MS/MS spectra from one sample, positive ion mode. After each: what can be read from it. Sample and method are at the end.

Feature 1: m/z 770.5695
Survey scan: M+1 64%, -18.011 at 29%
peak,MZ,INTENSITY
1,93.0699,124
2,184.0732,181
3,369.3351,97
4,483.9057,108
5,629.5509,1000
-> The ion is C43H81NO8P+. Class: Glycerophospholipids. It comes off at 934 s. Collision energy 30.
Peaks: 93.0699 = C7H9+ | 184.0732 = C5H15NO4P+ | 369.3351 = C23H45O3+ | 629.5509 = C41H73O4+

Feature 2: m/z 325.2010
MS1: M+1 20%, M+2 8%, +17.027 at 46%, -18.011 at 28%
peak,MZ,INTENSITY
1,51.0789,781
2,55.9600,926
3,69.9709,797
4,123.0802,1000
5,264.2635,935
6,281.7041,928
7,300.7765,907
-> Unassigned. It comes off at 933 s. Collision energy 30.

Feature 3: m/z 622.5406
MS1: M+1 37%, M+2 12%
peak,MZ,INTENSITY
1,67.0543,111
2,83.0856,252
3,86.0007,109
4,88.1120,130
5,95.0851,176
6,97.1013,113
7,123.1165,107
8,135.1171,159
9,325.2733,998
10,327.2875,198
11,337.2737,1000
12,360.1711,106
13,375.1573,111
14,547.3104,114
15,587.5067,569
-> Likely formula C38H68O5 ([M+NH4]+, ion C38H72NO5+). Class: Glycerolipids. It comes off at 934 s. Collision energy 30.
Peaks: 67.0543 = C5H7+ | 83.0856 = C6H11+ | 95.0851 = C7H11+ | 97.1013 = C7H13+ | 123.1165 = C9H15+ | 135.1171 = C10H15+ | 325.2733 = C20H37O3+ | 337.2737 = C21H37O3+

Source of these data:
Instrument: Thermo Orbitrap ID-X Tribrid
Method: positive mode lipidomics, C18
Run type: pooled QC
Run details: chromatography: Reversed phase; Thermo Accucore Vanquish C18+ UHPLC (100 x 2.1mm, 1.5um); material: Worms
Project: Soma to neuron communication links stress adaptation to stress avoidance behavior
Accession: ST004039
